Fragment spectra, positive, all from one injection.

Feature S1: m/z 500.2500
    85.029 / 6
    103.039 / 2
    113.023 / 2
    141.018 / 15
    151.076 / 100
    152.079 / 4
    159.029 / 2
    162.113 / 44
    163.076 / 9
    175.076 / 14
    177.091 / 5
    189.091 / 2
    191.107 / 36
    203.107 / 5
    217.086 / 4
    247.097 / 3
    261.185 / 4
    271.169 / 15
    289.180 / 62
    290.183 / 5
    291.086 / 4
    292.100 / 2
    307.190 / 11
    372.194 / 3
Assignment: Composition C24H38NO10+; not identified further. Estimated probability 0.99. RT 3.7 min.
Fragment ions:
m/z 85.029 C4H5O2+
m/z 141.018 C6H5O4+
m/z 151.076 C9H11O2+
m/z 162.113 C7H16NO3+
m/z 163.076 C10H11O2+
m/z 175.076 C11H11O2+
m/z 177.091 C11H13O2+
m/z 191.107 C12H15O2+
m/z 203.107 C13H15O2+
m/z 217.086 C13H13O3+
m/z 271.169 C18H23O2+
m/z 289.180 C18H25O3+
m/z 307.190 C18H27O4+

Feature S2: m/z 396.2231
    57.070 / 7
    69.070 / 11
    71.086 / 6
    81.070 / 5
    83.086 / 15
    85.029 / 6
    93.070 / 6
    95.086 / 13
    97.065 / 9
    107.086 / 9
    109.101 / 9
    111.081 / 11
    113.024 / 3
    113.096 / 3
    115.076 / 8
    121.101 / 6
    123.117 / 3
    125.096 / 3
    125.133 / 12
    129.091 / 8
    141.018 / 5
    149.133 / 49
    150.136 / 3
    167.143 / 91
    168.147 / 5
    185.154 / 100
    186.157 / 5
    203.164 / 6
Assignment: Ion C17H34NO9+, likely [M+NH4]+ of C17H30O9; structure open. Estimated probability 0.98. RT 3.7 min.
Fragment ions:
m/z 57.070 C4H9+
m/z 69.070 C5H9+
m/z 71.086 C5H11+
m/z 81.070 C6H9+
m/z 83.086 C6H11+
m/z 85.029 C4H5O2+
m/z 93.070 C7H9+
m/z 95.086 C7H11+
m/z 97.065 C6H9O+
m/z 107.086 C8H11+
m/z 109.101 C8H13+
m/z 111.081 C7H11O+
m/z 115.076 C6H11O2+
m/z 121.101 C9H13+
m/z 125.133 C9H17+
m/z 129.091 C7H13O2+
m/z 141.018 C6H5O4+
m/z 149.133 C11H17+
m/z 167.143 C11H19O+
m/z 185.154 C11H21O2+
m/z 203.164 C11H23O3+

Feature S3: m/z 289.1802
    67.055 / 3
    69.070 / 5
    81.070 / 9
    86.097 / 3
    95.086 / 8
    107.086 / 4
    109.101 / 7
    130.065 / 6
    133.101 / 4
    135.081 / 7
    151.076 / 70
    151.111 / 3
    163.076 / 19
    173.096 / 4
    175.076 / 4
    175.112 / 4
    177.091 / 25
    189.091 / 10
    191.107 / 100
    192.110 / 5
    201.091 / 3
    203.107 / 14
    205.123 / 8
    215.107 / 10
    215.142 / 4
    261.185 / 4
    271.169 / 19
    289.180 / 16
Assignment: Composition C18H25O3+; not identified further. Estimated probability 0.99. RT 3.7 min.
Fragment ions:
m/z 69.070 C5H9+
m/z 81.070 C6H9+
m/z 95.086 C7H11+
m/z 109.101 C8H13+
m/z 135.081 C9H11O+
m/z 151.076 C9H11O2+
m/z 163.076 C10H11O2+
m/z 177.091 C11H13O2+
m/z 189.091 C12H13O2+
m/z 191.107 C12H15O2+
m/z 203.107 C13H15O2+
m/z 205.123 C13H17O2+
m/z 215.107 C14H15O2+
m/z 271.169 C18H23O2+
m/z 289.180 precursor

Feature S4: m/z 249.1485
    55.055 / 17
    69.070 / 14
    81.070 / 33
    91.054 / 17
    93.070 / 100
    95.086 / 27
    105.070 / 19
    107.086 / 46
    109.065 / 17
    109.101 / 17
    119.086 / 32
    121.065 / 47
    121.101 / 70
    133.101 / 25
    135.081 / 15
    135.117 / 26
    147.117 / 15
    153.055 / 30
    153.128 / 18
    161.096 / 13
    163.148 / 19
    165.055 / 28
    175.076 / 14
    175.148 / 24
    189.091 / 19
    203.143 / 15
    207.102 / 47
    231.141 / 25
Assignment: Composition C15H21O3+; not identified further. Estimated probability 1.00. RT 3.7 min.
Fragment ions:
m/z 55.055 C4H7+
m/z 69.070 C5H9+
m/z 81.070 C6H9+
m/z 91.054 C7H7+
m/z 93.070 C7H9+
m/z 95.086 C7H11+
m/z 105.070 C8H9+
m/z 107.086 C8H11+
m/z 109.065 C7H9O+
m/z 109.101 C8H13+
m/z 119.086 C9H11+
m/z 121.065 C8H9O+
m/z 121.101 C9H13+
m/z 133.101 C10H13+
m/z 135.081 C9H11O+
m/z 135.117 C10H15+
m/z 147.117 C11H15+
m/z 153.055 C8H9O3+
m/z 153.128 C10H17O+
m/z 161.096 C11H13O+
m/z 163.148 C12H19+
m/z 165.055 C9H9O3+
m/z 175.076 C11H11O2+
m/z 175.148 C13H19+
m/z 189.091 C12H13O2+
m/z 203.143 C14H19O+
m/z 207.102 C12H15O3+

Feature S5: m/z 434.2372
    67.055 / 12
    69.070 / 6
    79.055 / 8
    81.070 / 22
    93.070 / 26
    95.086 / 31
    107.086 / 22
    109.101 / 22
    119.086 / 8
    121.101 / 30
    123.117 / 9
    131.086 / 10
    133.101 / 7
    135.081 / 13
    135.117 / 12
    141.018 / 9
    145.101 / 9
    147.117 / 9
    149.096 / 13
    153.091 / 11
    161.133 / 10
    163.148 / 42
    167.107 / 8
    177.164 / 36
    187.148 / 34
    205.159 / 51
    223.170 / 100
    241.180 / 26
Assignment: Ion C20H36NO9+, likely [M+NH4]+ of C20H32O9; structure open. Estimated probability 0.99. RT 3.7 min.
Fragment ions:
m/z 67.055 C5H7+
m/z 69.070 C5H9+
m/z 79.055 C6H7+
m/z 81.070 C6H9+
m/z 93.070 C7H9+
m/z 95.086 C7H11+
m/z 107.086 C8H11+
m/z 109.101 C8H13+
m/z 119.086 C9H11+
m/z 121.101 C9H13+
m/z 123.117 C9H15+
m/z 131.086 C10H11+
m/z 133.101 C10H13+
m/z 135.081 C9H11O+
m/z 135.117 C10H15+
m/z 141.018 C6H5O4+
m/z 145.101 C11H13+
m/z 147.117 C11H15+
m/z 149.096 C10H13O+
m/z 153.091 C9H13O2+
m/z 161.133 C12H17+
m/z 163.148 C12H19+
m/z 167.107 C10H15O2+
m/z 177.164 C13H21+
m/z 187.148 C14H19+
m/z 205.159 C14H21O+
m/z 223.170 C14H23O2+
m/z 241.180 C14H25O3+

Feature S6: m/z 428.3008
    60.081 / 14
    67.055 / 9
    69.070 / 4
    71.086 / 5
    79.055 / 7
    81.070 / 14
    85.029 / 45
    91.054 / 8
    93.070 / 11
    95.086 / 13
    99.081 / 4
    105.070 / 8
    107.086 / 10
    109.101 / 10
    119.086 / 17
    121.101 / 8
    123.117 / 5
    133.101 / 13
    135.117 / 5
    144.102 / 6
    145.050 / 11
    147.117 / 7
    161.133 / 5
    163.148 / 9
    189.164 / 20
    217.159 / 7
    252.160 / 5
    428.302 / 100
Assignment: CAR 16:2;O2, C23H41NO6, [M+H]+; acylcarnitine by its class-specific fragments. RT 3.7 min.
Fragment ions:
m/z 60.081 C3H10N+
m/z 67.055 C5H7+
m/z 69.070 C5H9+
m/z 71.086 C5H11+
m/z 79.055 C6H7+
m/z 81.070 C6H9+
m/z 85.029 C4H5O2+
m/z 91.054 C7H7+
m/z 93.070 C7H9+
m/z 95.086 C7H11+
m/z 99.081 C6H11O+
m/z 105.070 C8H9+
m/z 107.086 C8H11+
m/z 109.101 C8H13+
m/z 119.086 C9H11+
m/z 121.101 C9H13+
m/z 123.117 C9H15+
m/z 133.101 C10H13+
m/z 135.117 C10H15+
m/z 144.102 C7H14NO2+
m/z 145.050 C6H9O4+
m/z 147.117 C11H15+
m/z 161.133 C12H17+
m/z 163.148 C12H19+
m/z 189.164 C14H21+
m/z 217.159 C15H21O+
m/z 252.160 C14H22NO3+
m/z 428.302 precursor

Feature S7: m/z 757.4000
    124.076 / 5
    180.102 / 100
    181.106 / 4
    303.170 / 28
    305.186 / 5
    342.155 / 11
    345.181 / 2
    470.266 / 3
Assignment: Not annotated. RT 3.7 min.

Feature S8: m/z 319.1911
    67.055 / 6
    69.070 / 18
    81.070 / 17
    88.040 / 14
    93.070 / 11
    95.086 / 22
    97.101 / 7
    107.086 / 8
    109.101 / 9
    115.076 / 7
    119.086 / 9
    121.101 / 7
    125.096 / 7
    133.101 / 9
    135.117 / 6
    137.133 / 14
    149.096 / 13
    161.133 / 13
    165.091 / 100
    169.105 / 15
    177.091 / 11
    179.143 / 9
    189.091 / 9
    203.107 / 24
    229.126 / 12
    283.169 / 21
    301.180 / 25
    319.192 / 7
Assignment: Composition C19H27O4+; not identified further. Estimated probability 1.00. RT 3.7 min.
Fragment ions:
m/z 67.055 C5H7+
m/z 69.070 C5H9+
m/z 81.070 C6H9+
m/z 93.070 C7H9+
m/z 95.086 C7H11+
m/z 97.101 C7H13+
m/z 107.086 C8H11+
m/z 109.101 C8H13+
m/z 115.076 C6H11O2+
m/z 119.086 C9H11+
m/z 121.101 C9H13+
m/z 125.096 C8H13O+
m/z 133.101 C10H13+
m/z 135.117 C10H15+
m/z 137.133 C10H17+
m/z 149.096 C10H13O+
m/z 161.133 C12H17+
m/z 165.091 C10H13O2+
m/z 177.091 C11H13O2+
m/z 179.143 C12H19O+
m/z 189.091 C12H13O2+
m/z 203.107 C13H15O2+
m/z 283.169 C19H23O2+
m/z 301.180 C19H25O3+
m/z 319.192 precursor

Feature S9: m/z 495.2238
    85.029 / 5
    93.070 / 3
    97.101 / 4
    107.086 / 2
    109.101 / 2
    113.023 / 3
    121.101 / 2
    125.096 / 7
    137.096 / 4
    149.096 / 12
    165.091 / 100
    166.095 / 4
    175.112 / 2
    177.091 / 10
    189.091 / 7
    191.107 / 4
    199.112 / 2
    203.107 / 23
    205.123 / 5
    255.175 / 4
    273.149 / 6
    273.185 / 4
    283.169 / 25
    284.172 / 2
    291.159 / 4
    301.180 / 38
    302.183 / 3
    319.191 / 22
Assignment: Composition C25H35O10+; not identified further. Estimated probability 0.94. RT 3.7 min.
Fragment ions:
m/z 85.029 C4H5O2+
m/z 97.101 C7H13+
m/z 125.096 C8H13O+
m/z 149.096 C10H13O+
m/z 165.091 C10H13O2+
m/z 177.091 C11H13O2+
m/z 189.091 C12H13O2+
m/z 191.107 C12H15O2+
m/z 203.107 C13H15O2+
m/z 205.123 C13H17O2+
m/z 255.175 C18H23O+
m/z 273.149 C17H21O3+
m/z 283.169 C19H23O2+
m/z 291.159 C17H23O4+
m/z 301.180 C19H25O3+
m/z 319.191 C19H27O4+

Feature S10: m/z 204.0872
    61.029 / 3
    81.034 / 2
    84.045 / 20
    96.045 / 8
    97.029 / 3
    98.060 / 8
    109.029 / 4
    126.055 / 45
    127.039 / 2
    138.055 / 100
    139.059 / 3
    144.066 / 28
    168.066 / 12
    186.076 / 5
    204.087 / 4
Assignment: Composition C8H14NO5+; not identified further. Likely class: Organooxygen compounds. Estimated probability 1.00. RT 3.7 min.
Fragment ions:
m/z 84.045 C4H6NO+
m/z 96.045 C5H6NO+
m/z 98.060 C5H8NO+
m/z 126.055 C6H8NO2+
m/z 138.055 C7H8NO2+
m/z 144.066 C6H10NO3+
m/z 168.066 C8H10NO3+
m/z 186.076 C8H12NO4+
m/z 204.087 precursor

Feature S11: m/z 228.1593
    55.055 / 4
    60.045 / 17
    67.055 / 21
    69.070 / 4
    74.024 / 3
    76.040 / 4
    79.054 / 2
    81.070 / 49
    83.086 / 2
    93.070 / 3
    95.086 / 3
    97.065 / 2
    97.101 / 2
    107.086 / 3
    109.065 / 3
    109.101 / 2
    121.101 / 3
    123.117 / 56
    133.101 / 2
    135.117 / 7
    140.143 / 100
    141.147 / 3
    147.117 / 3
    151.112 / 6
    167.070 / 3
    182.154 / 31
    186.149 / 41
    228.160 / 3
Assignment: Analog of 1-acetamido-4-methylcyclohexane-1-carboxylic acid (CC(=O)NC1(C(=O)O)CCC(C)CC1); mass difference +28.0313, +C2H4. So [M+H]+ of C12H21NO3. Treat the relationship as a lead only. RT 3.7 min.
Fragment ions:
m/z 55.055 C4H7+
m/z 60.045 C2H6NO+
m/z 67.055 C5H7+
m/z 69.070 C5H9+
m/z 81.070 C6H9+
m/z 83.086 C6H11+
m/z 93.070 C7H9+
m/z 95.086 C7H11+
m/z 97.101 C7H13+
m/z 121.101 C9H13+
m/z 123.117 C9H15+
m/z 140.143 C9H18N+
m/z 182.154 C11H20NO+
m/z 186.149 C10H20NO2+
m/z 228.160 precursor

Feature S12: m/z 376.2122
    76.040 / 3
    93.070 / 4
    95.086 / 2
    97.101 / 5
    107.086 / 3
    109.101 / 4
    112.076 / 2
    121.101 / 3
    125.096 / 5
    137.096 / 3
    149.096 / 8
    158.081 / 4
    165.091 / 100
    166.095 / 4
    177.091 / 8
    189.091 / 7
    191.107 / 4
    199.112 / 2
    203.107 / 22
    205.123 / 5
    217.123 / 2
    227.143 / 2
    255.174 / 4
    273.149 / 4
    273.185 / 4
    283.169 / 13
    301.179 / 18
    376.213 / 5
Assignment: Composition C21H30NO5+; not identified further. Estimated probability 0.96. RT 3.7 min.
Fragment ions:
m/z 97.101 C7H13+
m/z 109.101 C8H13+
m/z 125.096 C8H13O+
m/z 149.096 C10H13O+
m/z 158.081 C7H12NO3+
m/z 165.091 C10H13O2+
m/z 177.091 C11H13O2+
m/z 189.091 C12H13O2+
m/z 203.107 C13H15O2+
m/z 205.123 C13H17O2+
m/z 273.185 C18H25O2+
m/z 283.169 C19H23O2+
m/z 301.179 C19H25O3+
m/z 376.213 precursor

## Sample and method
Organism: Homo sapiens
Mass spectrometer: Q Exactive
Material: urine
Method: C18 positive ESI, Q Exactive
Extract: methanol
Clinical group: healthy
Dataset: Amerindians UrbanizationGradient
Tags: feces, urine, skin, urban
